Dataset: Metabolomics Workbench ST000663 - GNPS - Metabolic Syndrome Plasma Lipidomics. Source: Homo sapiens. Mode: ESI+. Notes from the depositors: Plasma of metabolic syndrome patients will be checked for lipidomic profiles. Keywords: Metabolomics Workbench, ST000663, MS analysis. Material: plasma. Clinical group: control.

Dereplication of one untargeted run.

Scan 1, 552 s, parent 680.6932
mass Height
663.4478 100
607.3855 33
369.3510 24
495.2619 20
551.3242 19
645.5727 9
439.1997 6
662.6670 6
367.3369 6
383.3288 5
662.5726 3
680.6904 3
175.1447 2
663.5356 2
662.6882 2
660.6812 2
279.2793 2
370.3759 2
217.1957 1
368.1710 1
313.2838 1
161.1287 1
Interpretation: Unassigned.

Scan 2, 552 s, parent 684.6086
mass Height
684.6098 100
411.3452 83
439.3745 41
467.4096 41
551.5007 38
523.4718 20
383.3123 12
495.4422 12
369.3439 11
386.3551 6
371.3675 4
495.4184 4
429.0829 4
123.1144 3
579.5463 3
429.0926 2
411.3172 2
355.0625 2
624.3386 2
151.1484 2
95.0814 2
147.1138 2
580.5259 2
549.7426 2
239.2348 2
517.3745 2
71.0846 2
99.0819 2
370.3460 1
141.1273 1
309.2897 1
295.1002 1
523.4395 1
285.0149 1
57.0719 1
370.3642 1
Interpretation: Fragments: 551.5007 C35H67O4+, 467.4096 C29H55O4+, 439.3745 C27H51O4+, 411.3452 C25H47O4+. triacylglycerol; TG 38:0; C41H78O6; [M+NH4]+. Sum composition; the individual chains are not resolved.

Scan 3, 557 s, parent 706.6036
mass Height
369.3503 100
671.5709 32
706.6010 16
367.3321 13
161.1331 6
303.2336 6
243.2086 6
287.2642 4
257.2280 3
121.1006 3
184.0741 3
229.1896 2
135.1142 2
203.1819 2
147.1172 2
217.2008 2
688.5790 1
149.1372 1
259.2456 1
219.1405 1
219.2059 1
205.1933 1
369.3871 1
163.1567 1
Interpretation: Fragments: 671.5709 C47H75O2+, 369.3503 C27H45+, 161.1331 C12H17+. [M+NH4]+ of CE 20:4;O, C47H76O3. Confidence 0.98.

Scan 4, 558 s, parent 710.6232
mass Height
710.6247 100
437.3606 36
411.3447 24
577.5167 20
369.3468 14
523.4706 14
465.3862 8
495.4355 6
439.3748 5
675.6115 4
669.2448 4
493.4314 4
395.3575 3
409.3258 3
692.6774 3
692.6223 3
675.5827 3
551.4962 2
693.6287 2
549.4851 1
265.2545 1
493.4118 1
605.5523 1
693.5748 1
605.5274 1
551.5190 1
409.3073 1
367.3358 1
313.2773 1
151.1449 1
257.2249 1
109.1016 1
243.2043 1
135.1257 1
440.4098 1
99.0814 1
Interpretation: Main product ions: 577.5167 C37H69O4+, 437.3606 C27H49O4+, 411.3447 C25H47O4+. Level 3: TG 40:1 | C43H80O6 | [M+NH4]+. Only the total of carbons and double bonds is known.

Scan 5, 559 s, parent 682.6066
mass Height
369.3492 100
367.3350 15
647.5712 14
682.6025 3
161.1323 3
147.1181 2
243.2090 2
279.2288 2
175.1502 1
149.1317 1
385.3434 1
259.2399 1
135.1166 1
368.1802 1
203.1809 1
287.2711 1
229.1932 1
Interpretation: Main product ions: 647.5712 C45H75O2+, 369.3492 C27H45+, 367.3350 C27H43+. [M+NH4]+ of CE 18:2;O, C45H76O3. Confidence 0.96.

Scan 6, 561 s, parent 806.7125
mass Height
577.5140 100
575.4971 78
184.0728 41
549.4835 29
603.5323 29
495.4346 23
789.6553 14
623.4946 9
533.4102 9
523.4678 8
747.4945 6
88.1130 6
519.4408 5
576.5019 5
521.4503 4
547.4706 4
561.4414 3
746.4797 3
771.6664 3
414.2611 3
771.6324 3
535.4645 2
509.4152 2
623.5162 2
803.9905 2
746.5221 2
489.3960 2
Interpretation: Main product ions: 603.5323 C39H71O4+, 577.5140 C37H69O4+, 549.4835 C35H65O4+, 523.4678 C33H63O4+. Level 3: TG 47:2 | C50H92O6 | [M+NH4]+.

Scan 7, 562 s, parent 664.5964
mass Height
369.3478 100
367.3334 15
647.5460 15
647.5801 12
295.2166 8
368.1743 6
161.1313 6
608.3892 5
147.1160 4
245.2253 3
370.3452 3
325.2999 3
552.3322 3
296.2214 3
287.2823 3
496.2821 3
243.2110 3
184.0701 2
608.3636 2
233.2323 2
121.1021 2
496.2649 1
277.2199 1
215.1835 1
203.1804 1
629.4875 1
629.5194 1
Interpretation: CE 18:3, C45H74O2, [M+NH4]+; cholesteryl ester by its class-specific fragments. The chain is known only by its carbons and double bonds.

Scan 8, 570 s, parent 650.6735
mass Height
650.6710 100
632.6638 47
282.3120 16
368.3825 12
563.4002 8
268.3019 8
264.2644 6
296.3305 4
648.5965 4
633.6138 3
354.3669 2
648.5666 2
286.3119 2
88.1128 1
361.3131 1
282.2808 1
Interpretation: No annotation.

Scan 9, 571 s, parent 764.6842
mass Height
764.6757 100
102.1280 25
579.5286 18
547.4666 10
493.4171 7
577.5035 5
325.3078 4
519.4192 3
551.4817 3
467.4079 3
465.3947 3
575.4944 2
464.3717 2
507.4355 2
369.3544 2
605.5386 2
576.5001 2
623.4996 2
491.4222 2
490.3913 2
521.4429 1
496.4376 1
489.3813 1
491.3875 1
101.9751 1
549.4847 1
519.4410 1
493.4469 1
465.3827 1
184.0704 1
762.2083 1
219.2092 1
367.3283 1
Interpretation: Unassigned.

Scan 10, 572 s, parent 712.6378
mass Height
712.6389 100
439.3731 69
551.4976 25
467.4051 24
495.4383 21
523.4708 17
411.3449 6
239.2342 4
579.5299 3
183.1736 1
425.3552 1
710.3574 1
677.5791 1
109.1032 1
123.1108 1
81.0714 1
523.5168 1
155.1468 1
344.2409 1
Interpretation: Peaks explained: 523.4708 C33H63O4+, 495.4383 C31H59O4+, 467.4051 C29H55O4+, 411.3449 C25H47O4+. [M+NH4]+ of TG 40:0, C43H82O6 (rule-based lipid annotation).

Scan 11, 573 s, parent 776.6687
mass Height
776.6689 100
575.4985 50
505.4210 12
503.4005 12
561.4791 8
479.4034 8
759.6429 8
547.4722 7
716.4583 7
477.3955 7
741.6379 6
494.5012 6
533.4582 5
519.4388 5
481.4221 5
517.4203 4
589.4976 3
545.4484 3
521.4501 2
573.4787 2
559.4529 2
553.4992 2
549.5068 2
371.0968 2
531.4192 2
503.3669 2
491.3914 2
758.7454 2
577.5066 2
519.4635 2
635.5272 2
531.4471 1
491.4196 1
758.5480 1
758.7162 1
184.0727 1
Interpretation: Fragments: 759.6429 C48H87O6+, 575.4985 C37H67O4+, 547.4722 C35H63O4+, 505.4210 C32H57O4+. Level 3: TG 45:3 | C48H86O6 | [M+NH4]+.

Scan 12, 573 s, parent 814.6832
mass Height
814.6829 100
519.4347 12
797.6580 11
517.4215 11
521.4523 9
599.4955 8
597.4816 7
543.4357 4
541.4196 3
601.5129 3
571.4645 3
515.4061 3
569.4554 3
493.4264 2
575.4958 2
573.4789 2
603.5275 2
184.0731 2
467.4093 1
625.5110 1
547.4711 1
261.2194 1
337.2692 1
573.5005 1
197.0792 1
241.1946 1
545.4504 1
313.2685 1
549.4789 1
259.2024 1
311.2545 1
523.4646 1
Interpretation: Main product ions: 797.6580 C51H89O6+, 517.4215 C33H57O4+. Level 3: TG 48:5 | C51H88O6 | [M+NH4]+.

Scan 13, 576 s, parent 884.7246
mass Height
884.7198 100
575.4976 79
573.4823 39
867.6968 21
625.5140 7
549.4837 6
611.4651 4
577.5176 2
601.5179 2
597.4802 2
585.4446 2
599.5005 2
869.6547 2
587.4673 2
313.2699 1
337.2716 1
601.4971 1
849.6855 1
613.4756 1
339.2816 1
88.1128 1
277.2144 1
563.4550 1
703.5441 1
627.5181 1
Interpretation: Unknown.

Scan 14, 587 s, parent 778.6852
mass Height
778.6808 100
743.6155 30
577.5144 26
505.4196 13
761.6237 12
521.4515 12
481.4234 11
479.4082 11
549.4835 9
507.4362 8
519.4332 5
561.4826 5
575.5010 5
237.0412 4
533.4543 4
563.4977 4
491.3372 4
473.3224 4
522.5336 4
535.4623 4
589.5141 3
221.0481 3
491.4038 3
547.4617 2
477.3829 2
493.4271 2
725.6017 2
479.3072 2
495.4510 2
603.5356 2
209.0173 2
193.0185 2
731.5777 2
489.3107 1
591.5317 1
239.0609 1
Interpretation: Fragments: 577.5144 C37H69O4+, 521.4515 C33H61O4+. Level 3: TG 45:2 | C48H88O6 | [M+NH4]+.

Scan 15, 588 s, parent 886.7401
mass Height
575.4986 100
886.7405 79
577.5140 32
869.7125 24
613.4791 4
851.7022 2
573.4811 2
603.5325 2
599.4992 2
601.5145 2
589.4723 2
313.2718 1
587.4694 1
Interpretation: Main product ions: 613.4791 C39H65O5+, 577.5140 C37H69O4+, 575.4986 C37H67O4+. Tentative composition C55H100NO7+.

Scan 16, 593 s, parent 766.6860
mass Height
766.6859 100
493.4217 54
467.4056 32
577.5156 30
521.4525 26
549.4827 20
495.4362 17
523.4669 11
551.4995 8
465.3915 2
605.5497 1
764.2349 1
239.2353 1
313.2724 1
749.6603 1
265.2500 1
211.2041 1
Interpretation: Peaks explained: 577.5156 C37H69O4+, 549.4827 C35H65O4+, 521.4525 C33H61O4+, 495.4362 C31H59O4+, 493.4217 C31H57O4+, 467.4056 C29H55O4+. [M+NH4]+ of TG 44:1, C47H88O6 (rule-based lipid annotation). Only the total of carbons and double bonds is known.

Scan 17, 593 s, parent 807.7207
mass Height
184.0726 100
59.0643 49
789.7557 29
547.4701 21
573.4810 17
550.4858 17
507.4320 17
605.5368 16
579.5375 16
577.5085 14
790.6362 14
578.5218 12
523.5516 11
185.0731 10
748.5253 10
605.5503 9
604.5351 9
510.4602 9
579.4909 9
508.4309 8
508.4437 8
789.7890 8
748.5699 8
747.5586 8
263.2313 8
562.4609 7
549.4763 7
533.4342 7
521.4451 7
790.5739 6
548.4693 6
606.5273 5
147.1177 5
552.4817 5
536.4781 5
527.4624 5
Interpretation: No annotation.

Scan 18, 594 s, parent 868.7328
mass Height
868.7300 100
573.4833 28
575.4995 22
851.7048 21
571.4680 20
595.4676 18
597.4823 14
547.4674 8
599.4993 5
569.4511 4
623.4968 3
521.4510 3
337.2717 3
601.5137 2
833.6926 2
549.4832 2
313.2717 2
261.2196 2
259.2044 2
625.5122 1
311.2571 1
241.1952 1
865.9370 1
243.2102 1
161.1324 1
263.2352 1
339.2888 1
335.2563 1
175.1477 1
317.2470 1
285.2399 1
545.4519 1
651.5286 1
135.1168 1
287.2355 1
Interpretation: Assigned ions: 851.7048 C55H95O6+, 597.4823 C39H65O4+, 595.4676 C39H63O4+, 575.4995 C37H67O4+, 573.4833 C37H65O4+, 571.4680 C37H63O4+. [M+NH4]+ of TG 52:6, C55H94O6 (rule-based lipid annotation).
